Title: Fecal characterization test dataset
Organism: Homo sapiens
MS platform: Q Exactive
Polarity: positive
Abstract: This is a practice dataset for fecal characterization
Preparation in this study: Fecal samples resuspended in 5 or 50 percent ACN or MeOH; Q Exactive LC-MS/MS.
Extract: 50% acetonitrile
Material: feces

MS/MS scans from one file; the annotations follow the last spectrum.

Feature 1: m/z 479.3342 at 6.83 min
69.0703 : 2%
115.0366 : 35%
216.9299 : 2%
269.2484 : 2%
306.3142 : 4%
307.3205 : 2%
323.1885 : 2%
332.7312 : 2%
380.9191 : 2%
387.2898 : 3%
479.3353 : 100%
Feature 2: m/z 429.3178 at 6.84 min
85.0283 : 2% C4H5O2+
115.0365 : 40% C3H8NaO3+
149.0961 : 6% C10H13O+
151.0752 : 3% C9H11O2+
175.1113 : 1%
177.0908 : 1%
189.1278 : 1%
191.1067 : 3%
205.1224 : 2%
337.2708 : 2% C19H38NaO3+ loss of C3H8O3
429.3184 : 100% C22H46NaO6+ precursor
Feature 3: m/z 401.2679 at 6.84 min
81.0699 : 6% C6H9+
85.0285 : 4%
95.0854 : 6% C7H11+
107.0854 : 5% C8H11+
109.1012 : 5% C8H13+
121.1010 : 5% C9H13+
135.1167 : 10% C10H15+
150.0674 : 4%
151.0753 : 100% C9H11O2+
152.0787 : 5%
163.0748 : 4%
177.0908 : 9% C11H13O2+
177.1268 : 5% C12H17O+
189.0909 : 11% C12H13O2+
191.1066 : 23% C12H15O2+
195.1380 : 7% C12H19O2+
205.1221 : 5% C13H17O2+
401.2670 : 7% C25H37O4+ precursor
Feature 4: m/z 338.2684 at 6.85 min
60.0449 : 19% C2H6NO+
67.0546 : 44% C5H7+
69.0701 : 11% C5H9+
81.0700 : 52% C6H9+
83.0856 : 11% C6H11+
93.0699 : 12% C7H9+
95.0855 : 54% C7H11+
100.1121 : 16% C6H14N+
109.1012 : 25% C8H13+
121.1011 : 10% C9H13+
123.1172 : 13% C9H15+
135.1168 : 9% C10H15+
238.1810 : 9% C14H24NO2+
261.2208 : 10% C18H29O+ loss of C2H7NO2
278.2473 : 12% C18H32NO+ loss of C2H4O2
283.1698 : 18%
296.2583 : 34% C18H34NO2+ loss of C2H2O
338.2688 : 100% C20H36NO3+ precursor
Feature 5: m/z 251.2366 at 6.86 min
55.0547 : 12% C4H7+
57.0340 : 28% C3H5O+
57.0703 : 22% C4H9+
67.0545 : 37% C5H7+
69.0701 : 33% C5H9+
71.0858 : 28% C5H11+
81.0700 : 59% C6H9+
83.0856 : 18% C6H11+
93.0698 : 13% C7H9+
95.0855 : 100% C7H11+
97.1011 : 14% C7H13+
109.1011 : 43% C8H13+
121.1011 : 21% C9H13+
123.1167 : 10% C9H15+
135.1167 : 14% C10H15+
141.1272 : 13% C9H17O+
169.1586 : 93% C11H21O+ loss of C6H10
251.2367 : 78% C17H31O+ precursor
Feature 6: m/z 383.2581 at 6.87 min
70.0654 : 14%
74.0602 : 12%
81.0699 : 17% C6H9+
95.0855 : 15% C7H11+
107.0850 : 9% C8H11+
109.1011 : 13% C8H13+
119.0853 : 12% C9H11+
120.0655 : 28%
135.0802 : 12% C9H11O+
151.0753 : 100% C9H11O2+
175.1119 : 27% C12H15O+
177.1273 : 14% C12H17O+
187.1117 : 15% C13H15O+
191.1059 : 26% C12H15O2+
233.1896 : 20% C16H25O+
245.1890 : 12% C17H25O+
365.2469 : 14% C25H33O2+ loss of H2O
383.2584 : 34% C25H35O3+ precursor
Feature 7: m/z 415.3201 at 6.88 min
67.0544 : 6% C5H7+
71.0859 : 5% C5H11+
81.0700 : 11% C6H9+
85.0285 : 100% C4H5O2+
95.0855 : 8% C7H11+
109.1012 : 8% C8H13+
123.0438 : 8% C7H7O2+
123.1168 : 9% C9H15+
133.1012 : 5% C10H13+
135.1165 : 6% C10H15+
149.1323 : 6% C11H17+
163.0758 : 6% C10H11O2+
203.1439 : 5% C14H19O+
215.8978 : 5%
316.7751 : 5%
351.1834 : 8%
397.3084 : 21% C27H41O2+ loss of H2O
415.3188 : 19% C27H43O3+ precursor
Feature 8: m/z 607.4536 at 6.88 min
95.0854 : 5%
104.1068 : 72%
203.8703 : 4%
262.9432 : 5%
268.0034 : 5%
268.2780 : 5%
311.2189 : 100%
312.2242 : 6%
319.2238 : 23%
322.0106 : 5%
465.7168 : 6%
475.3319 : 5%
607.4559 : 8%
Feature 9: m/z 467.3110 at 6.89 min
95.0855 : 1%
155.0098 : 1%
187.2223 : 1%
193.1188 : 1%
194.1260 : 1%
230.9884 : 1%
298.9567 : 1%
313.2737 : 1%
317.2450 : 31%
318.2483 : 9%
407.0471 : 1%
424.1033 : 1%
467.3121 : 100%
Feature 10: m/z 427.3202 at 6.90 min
81.0700 : 5% C6H9+
85.0285 : 22% C4H5O2+
95.0855 : 7% C7H11+
107.0855 : 4% C8H11+
109.1012 : 8% C8H13+
121.1010 : 5% C9H13+
123.1167 : 4%
135.1167 : 11% C10H15+
149.0961 : 4%
149.1326 : 4%
151.0753 : 100% C9H11O2+
152.0787 : 4%
165.0910 : 4%
177.0909 : 4%
191.1065 : 23% C12H15O2+
203.1795 : 4% C15H23+
205.1220 : 3%
341.2475 : 3%
Feature 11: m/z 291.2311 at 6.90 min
67.0545 : 29% C5H7+
69.0701 : 19% C5H9+
79.0543 : 43% C6H7+
81.0700 : 51% C6H9+
93.0698 : 91% C7H9+
95.0855 : 42% C7H11+
105.0698 : 14% C8H9+
107.0854 : 71% C8H11+
109.1011 : 22% C8H13+
119.0854 : 17% C9H11+
121.1011 : 78% C9H13+
133.1012 : 18% C10H13+
135.1167 : 100% C10H15+
147.1167 : 19% C11H15+
149.1324 : 66% C11H17+
163.1481 : 20% C12H19+
259.2050 : 15% C18H27O+ loss of CH4O
291.2313 : 98% C19H31O2+ precursor
Feature 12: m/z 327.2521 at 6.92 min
67.0546 : 10% C5H7+
71.0858 : 19% C5H11+
81.0700 : 17% C6H9+
83.0855 : 10% C6H11+
93.0699 : 14% C7H9+
95.0856 : 23% C7H11+
99.0805 : 10% C6H11O+
107.0855 : 12% C8H11+
109.1012 : 9% C8H13+
119.0855 : 8% C9H11+
121.1012 : 11% C9H13+
135.1172 : 9% C10H15+
147.0439 : 11%
151.1117 : 11% C10H15O+
185.1329 : 9%
277.2159 : 60% C18H29O2+ loss of CH6O2
295.2263 : 100% C18H31O3+ loss of CH4O
296.2293 : 14%
Feature 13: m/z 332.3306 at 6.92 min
58.0656 : 20% C3H8N+
81.0699 : 4% C6H9+
91.0542 : 59% C7H7+
95.0853 : 1%
105.0698 : 1%
119.0856 : 1%
131.0853 : 1%
145.1012 : 2%
240.2682 : 26% C16H34N+ loss of C7H8
332.3308 : 100% C23H42N+ precursor
Feature 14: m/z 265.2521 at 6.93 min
55.0547 : 25% C4H7+
57.0703 : 22% C4H9+
67.0546 : 26% C5H7+
69.0702 : 59% C5H9+
81.0700 : 54% C6H9+
83.0856 : 58% C6H11+
93.0699 : 23% C7H9+
95.0855 : 67% C7H11+
97.1012 : 47% C7H13+
107.0855 : 22% C8H11+
109.1012 : 37% C8H13+
111.1167 : 21% C8H15+
121.1011 : 39% C9H13+
123.1167 : 15% C9H15+
135.1168 : 35% C10H15+
149.1326 : 25% C11H17+
247.2418 : 46% C18H31+ loss of H2O
265.2523 : 100% C18H33O+ precursor
Feature 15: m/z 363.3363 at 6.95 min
69.0703 : 6% C5H9+
81.0701 : 4%
95.0855 : 4% C7H11+
149.1072 : 67% C9H13N2+
184.9568 : 3%
198.0407 : 4%
226.0205 : 7%
293.2726 : 3%
345.3262 : 100% C23H41N2+ loss of H2O
346.3297 : 8%
347.2771 : 3%
363.3377 : 89% C23H43N2O+ precursor
Feature 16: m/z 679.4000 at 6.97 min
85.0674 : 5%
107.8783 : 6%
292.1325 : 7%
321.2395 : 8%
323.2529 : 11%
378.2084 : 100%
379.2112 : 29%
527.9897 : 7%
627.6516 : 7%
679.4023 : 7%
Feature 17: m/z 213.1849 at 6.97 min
55.0547 : 43% C4H7+
57.0703 : 43% C4H9+
62.0603 : 45%
67.0545 : 29% C5H7+
69.0702 : 100% C5H9+
81.0700 : 51% C6H9+
83.0856 : 71% C6H11+
93.0699 : 43% C7H9+
95.0854 : 44% C7H11+
97.0649 : 29% C6H9O+
97.1012 : 74% C7H13+
107.0856 : 49% C8H11+
109.1014 : 26% C8H13+
121.1013 : 59%
135.1165 : 41% C10H15+ loss of C3H10O2
149.9404 : 36%
177.1640 : 52% C13H21+ loss of 2 H2O
195.1743 : 38% C13H23O+ loss of H2O
Feature 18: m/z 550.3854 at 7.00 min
60.0812 : 6% C3H10N+
86.0965 : 21% C5H12N+
104.1070 : 88% C5H14NO+
105.1104 : 2%
124.9997 : 8% C2H6O4P+
184.0733 : 100% C5H15NO4P+
185.0773 : 2%
532.3749 : 4%
550.3863 : 7% C28H57NO7P+ precursor
Feature 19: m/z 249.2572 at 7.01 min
55.0547 : 11% C4H7+
57.0702 : 4% C4H9+
67.0545 : 54% C5H7+
69.0701 : 18% C5H9+
79.0543 : 2%
81.0700 : 71% C6H9+
83.0855 : 19% C6H11+
93.0698 : 5% C7H9+
95.0855 : 100% C7H11+
96.0887 : 2%
97.1011 : 20% C7H13+
109.1011 : 49% C8H13+
110.1046 : 2%
111.1169 : 5% C8H15+
123.1167 : 16% C9H15+
137.1322 : 6% C10H17+
249.2568 : 9% C18H33+ precursor
Feature 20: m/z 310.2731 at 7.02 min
57.0703 : 4%
67.0544 : 5% C5H7+
69.0702 : 5% C5H9+
81.0701 : 8% C6H9+
83.0856 : 4%
95.0855 : 7% C7H11+
96.0442 : 4%
107.0854 : 2%
109.1012 : 4% C8H13+
110.0600 : 13% C6H8NO+
121.1012 : 4% C9H13+
264.2685 : 10% C18H34N+ loss of CH2O2
268.2643 : 4% C17H34NO+ loss of C2H2O
277.2174 : 3%
292.2630 : 100% C19H34NO+ loss of H2O
293.2110 : 5%
293.2654 : 10%
310.2726 : 6% C19H36NO2+ precursor

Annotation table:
1 (479.3342): Unassigned.
2 (429.3178): C22H46NaO6+; most likely C22H46O6 as [M+Na]+. No structure assigned.
3 (401.2679): Composition C25H37O4+; not identified further. Class: Prenol lipids.
4 (338.2684): Composition C20H36NO3+; not identified further.
5 (251.2366): Composition C17H31O+; not identified further. Class: Organooxygen compounds.
6 (383.2581): Precursor ion composition C25H35O3+; no structure assigned.
7 (415.3201): Composition C27H43O3+; not identified further.
8 (607.4536): Unknown.
9 (467.3110): Unknown.
10 (427.3202): Composition C28H43O3+; not identified further. Class: Prenol lipids.
Candidates for C28H42O3 [M+H]+, with the chance of each: 13'-Hydroxy-gamma-tocotrienol, CC(=CCCC(C)=CCCC(C)=CCCC1(C)CCc2cc(O)c(C)c(C)c2O1)CO 13%; CC(=CCCC1(C)CCc2cc(O)c(C)c(C)c2O1)CCC=C(C)CCC(=O)C(C)C (in silico) 3%; none of these 84%
11 (291.2311): Composition C19H31O2+; not identified further. Class: Fatty Acyls.
12 (327.2521): C19H35O4+; most likely C19H34O4 as [M+H]+. No structure assigned.
13 (332.3306): Benzyl-dimethyl-tetradecylammonium, CCCCCCCCCCCCCC[N+](C)(C)Cc1ccccc1 or a close isomer (C23H42N, [M]+). Class: Benzene and substituted derivatives.
Candidates for C23H42N [M]+, with the chance of each: Benzyl-dimethyl-tetradecylammonium, CCCCCCCCCCCCCC[N+](C)(C)Cc1ccccc1 95%; none of these 5%
14 (265.2521): Composition C18H33O+; not identified further. Class: Fatty Acyls.
15 (363.3363): C23H43N2O+; most likely C23H42N2O as [M+H]+. No structure assigned.
16 (679.4000): Not annotated.
17 (213.1849): Composition C13H25O2+; not identified further.
Candidates, with the chance of each: 13-Hydroxytridecanoic acid, O=C(O)CCCCCCCCCCCCO as [M+H-H2O]+ 4%; delta-Tridecalactone, CCCCCCCCC1CCCC(=O)O1 as [M+H]+ 4%; 8-hydroxytridecanoic acid, CCCCCC(O)CCCCCCC(=O)O as [M+H-H2O]+ 3%; none of these 89%
18 (550.3854): lysophosphatidylcholine; LPC 20:1; C28H56NO7P; [M+H]+.
19 (249.2572): Composition C18H33+; not identified further.
20 (310.2731): Composition C19H36NO2+; not identified further.
